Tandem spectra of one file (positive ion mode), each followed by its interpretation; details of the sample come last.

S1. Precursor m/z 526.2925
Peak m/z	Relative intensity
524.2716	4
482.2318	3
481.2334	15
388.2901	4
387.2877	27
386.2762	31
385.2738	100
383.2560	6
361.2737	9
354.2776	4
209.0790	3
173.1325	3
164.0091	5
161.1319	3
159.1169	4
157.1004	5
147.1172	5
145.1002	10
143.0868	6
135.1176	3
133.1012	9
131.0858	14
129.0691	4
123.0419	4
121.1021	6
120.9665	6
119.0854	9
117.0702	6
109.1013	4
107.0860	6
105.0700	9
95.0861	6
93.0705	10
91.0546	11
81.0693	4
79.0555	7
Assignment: LPE 22:6, C27H44NO7P, [M+H]+; lysophosphatidylethanolamine by its class-specific fragments. Retention time: 789 s.
Peaks: 91.0546 = C7H7+; 93.0705 = C7H9+; 95.0861 = C7H11+; 105.0700 = C8H9+; 107.0860 = C8H11+; 117.0702 = C9H9+; 119.0854 = C9H11+; 121.1021 = C9H13+; 131.0858 = C10H11+; 133.1012 = C10H13+; 143.0868 = C11H11+; 147.1172 = C11H15+; 159.1169 = C12H15+; 361.2737 = C23H37O3+; 383.2560 = C18H40O6P+; 385.2738 = C25H37O3+

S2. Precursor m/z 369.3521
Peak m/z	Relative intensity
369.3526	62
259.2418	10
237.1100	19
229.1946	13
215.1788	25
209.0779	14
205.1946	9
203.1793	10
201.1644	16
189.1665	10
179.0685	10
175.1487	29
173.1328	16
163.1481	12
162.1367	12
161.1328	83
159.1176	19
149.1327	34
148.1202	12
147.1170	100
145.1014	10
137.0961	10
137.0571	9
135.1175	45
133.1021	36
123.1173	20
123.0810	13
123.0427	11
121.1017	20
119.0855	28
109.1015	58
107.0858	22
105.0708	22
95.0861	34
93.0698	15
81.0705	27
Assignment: Ion formula C27H45+; adduct and structure open. Likely class: Steroids and steroid derivatives. Retention time: 651 s.
Peaks: 81.0705 = C6H9+; 93.0698 = C7H9+; 95.0861 = C7H11+; 105.0708 = C8H9+; 107.0858 = C8H11+; 109.1015 = C8H13+; 119.0855 = C9H11+; 121.1017 = C9H13+; 123.1173 = C9H15+; 133.1021 = C10H13+; 135.1175 = C10H15+; 145.1014 = C11H13+; 147.1170 = C11H15+; 149.1327 = C11H17+; 159.1176 = C12H15+; 161.1328 = C12H17+; 163.1481 = C12H19+; 173.1328 = C13H17+; 175.1487 = C13H19+; 201.1644 = C15H21+; 203.1793 = C15H23+; 259.2418 = C19H31+; 369.3526 = C27H45+ precursor

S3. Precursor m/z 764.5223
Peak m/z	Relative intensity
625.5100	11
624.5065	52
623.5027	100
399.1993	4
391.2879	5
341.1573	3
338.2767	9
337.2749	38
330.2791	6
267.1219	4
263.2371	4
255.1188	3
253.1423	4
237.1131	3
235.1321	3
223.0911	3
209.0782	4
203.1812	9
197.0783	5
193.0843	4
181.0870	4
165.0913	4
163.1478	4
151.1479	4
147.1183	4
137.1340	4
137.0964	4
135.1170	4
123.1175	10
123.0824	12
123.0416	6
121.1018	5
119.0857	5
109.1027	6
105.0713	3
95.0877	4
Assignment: Lipid: PE 38:6 (C43H74NO8P, [M+H]+). Retention time: 654 s.
Peaks: 119.0857 = C9H11+; 121.1018 = C9H13+; 123.1175 = C9H15+; 151.1479 = C11H19+; 330.2791 = C22H36NO+; 337.2749 = C21H37O3+

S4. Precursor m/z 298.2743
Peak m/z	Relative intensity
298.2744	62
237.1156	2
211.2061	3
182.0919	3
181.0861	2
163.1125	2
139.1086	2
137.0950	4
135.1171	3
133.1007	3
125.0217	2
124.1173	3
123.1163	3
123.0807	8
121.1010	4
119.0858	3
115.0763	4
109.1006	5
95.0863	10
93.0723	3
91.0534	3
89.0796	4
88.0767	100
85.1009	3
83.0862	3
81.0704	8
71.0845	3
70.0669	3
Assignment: C18H36NO2+; most likely C18H35NO2 as [M+H]+. No structure assigned. Retention time: 488 s.
Ranked candidates for C18H35NO2 [M+H]+: 0.36 1-morpholin-4-yltetradecan-1-one, CCCCCCCCCCCCCC(=O)N1CCOCC1; 0.64 other
Peaks: 81.0704 = C6H9+; 88.0767 = C4H10NO+; 95.0863 = C7H11+; 109.1006 = C8H13+; 121.1010 = C9H13+; 298.2744 = C18H36NO2+ precursor

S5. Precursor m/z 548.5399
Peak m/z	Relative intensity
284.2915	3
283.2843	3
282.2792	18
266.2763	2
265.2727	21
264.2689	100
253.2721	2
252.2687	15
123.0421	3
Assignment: [M+H-H2O]+ of Cer 18:1;O2/18:0, C36H71NO3 (rule-based lipid annotation). Retention time: 712 s.
Peaks: 252.2687 = C17H34N+; 264.2689 = C18H34N+; 282.2792 = C18H36NO+

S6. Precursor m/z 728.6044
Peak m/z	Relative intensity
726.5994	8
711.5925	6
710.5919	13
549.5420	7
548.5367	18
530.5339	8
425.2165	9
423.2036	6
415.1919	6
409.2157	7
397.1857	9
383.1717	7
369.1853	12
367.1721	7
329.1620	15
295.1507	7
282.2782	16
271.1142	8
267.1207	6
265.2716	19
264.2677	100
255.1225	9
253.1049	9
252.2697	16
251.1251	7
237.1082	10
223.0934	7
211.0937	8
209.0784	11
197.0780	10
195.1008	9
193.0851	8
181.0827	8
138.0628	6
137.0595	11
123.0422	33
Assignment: [M+H]+ of HexCer 18:1;O2/18:0, C42H81NO8 (rule-based lipid annotation). Double-bond positions are not determined. Retention time: 655 s.
Peaks: 252.2697 = C17H34N+; 255.1225 = C13H19O5+; 329.1620 = C16H25O7+; 710.5919 = C42H80NO7+

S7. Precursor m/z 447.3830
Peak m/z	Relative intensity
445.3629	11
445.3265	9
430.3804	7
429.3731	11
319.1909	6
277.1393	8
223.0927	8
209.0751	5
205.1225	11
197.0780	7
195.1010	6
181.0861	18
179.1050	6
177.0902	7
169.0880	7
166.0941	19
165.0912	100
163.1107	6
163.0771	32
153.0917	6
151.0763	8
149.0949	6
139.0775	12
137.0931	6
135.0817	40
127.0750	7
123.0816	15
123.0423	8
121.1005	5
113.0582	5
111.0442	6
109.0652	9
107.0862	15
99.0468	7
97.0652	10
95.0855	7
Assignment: Ion formula C29H51O3+; adduct and structure open. Likely class: Prenol lipids. Retention time: 648 s.
Ranked candidates for C29H50O3 [M+H]+: 0.22 Tocopherylquinone, CC1=C(C)C(=O)C(CCC(C)(O)CCCC(C)CCCC(C)CCCC(C)C)=C(C)C1=O; 0.09 13-hydroxy-alpha-tocopherol, Cc1c(C)c2c(c(C)c1O)CCC(C)(CCCC(C)CCCC(C)CCCC(C)CO)O2; 0.07 Cc1c(O)c(C)c2c(c1CO)OC(C)(CCCC(C)CCCC(C)CCCC(C)C)CC2; 0.06 Cc1c(C)c2c(c(C)c1O)CCC(C)(CCCC(C)CC(O)CC(C)CCCC(C)C)O2; 0.04 Cc1c(C)c2c(c(CO)c1O)CCC(C)(CCCC(C)CCCC(C)CCCC(C)C)O2 (in silico); 0.52 other
Peaks: 95.0855 = C7H11+; 97.0652 = C6H9O+; 107.0862 = C8H11+; 109.0652 = C7H9O+; 111.0442 = C6H7O2+; 127.0750 = C7H11O2+; 135.0817 = C9H11O+; 151.0763 = C9H11O2+; 153.0917 = C9H13O2+; 165.0912 = C10H13O2+; 181.0861 = C10H13O3+; 205.1225 = C13H17O2+; 429.3731 = C29H49O2+

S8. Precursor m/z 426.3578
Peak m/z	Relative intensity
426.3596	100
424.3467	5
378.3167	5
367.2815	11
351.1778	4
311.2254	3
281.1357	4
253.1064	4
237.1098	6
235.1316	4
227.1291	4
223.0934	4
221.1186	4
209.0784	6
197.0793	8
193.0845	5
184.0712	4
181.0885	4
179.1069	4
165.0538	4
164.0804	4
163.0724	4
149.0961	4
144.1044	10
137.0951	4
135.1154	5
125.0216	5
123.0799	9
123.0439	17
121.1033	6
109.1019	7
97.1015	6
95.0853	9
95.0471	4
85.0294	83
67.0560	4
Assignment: Ion formula C25H48NO4+; adduct and structure open. Likely class: Fatty Acyls. Retention time: 462 s.
Peaks: 85.0294 = C4H5O2+; 95.0853 = C7H11+; 97.1015 = C7H13+; 109.1019 = C8H13+; 149.0961 = C10H13O+; 179.1069 = C11H15O2+; 221.1186 = C13H17O3+; 227.1291 = C12H19O4+; 426.3596 = C25H48NO4+ precursor

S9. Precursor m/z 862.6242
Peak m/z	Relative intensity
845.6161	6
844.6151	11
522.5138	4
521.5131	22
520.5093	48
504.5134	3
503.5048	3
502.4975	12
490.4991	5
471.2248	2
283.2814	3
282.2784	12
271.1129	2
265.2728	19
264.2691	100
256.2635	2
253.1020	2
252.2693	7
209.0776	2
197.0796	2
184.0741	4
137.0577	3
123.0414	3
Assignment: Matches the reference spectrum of Hex2Cer 18:1;O2/16:0: C46H87NO13, ion [M+H]+. Retention time: 599 s.
Peaks: 252.2693 = C17H34N+; 256.2635 = C16H34NO+; 264.2691 = C18H34N+; 490.4991 = C33H64NO+; 502.4975 = C34H64NO+; 504.5134 = C34H66NO+; 520.5093 = C34H66NO2+; 844.6151 = C46H86NO12+

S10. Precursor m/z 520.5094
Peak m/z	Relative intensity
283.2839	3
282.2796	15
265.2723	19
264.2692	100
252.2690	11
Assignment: Head-group and chain ions give ceramide: Cer 18:1;O2/16:0, C34H67NO3, [M+H-H2O]+. Double-bond positions are not determined. Retention time: 671 s.
Peaks: 252.2690 = C17H34N+; 264.2692 = C18H34N+; 282.2796 = C18H36NO+

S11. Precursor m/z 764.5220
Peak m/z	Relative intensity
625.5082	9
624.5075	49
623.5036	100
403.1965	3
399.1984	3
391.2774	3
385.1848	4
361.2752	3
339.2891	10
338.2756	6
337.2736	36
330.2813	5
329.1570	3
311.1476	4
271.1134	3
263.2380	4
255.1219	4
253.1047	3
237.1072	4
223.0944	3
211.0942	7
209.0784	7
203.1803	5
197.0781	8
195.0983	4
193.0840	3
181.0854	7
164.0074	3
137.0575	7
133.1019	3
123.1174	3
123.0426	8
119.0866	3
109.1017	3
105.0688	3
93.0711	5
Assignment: PE 38:6, C43H74NO8P, [M+H]+; phosphatidylethanolamine by its class-specific fragments. Retention time: 787 s.
Peaks: 93.0711 = C7H9+; 203.1803 = C15H23+; 330.2813 = C22H36NO+; 337.2736 = C21H37O3+; 339.2891 = C21H39O3+

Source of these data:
Source given for the study: food metagenome
MS platform: maXis
Study design: Untargeted metabolomics of food samples from an Amazonian community along an urbanization gradient, compared with foods from a New York setting. Foods were extracted in ethanol and profiled by LC-MS/MS; no intervention design.
Preparation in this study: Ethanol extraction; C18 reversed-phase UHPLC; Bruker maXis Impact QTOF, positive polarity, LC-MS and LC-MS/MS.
Food: Chicken
Material: food
Setting: Amazon food
Extract: ethanol
Method: C18 RP-UHPLC, maXis Impact, positive mode
Project: UrbanizationGradient Foods
Accession: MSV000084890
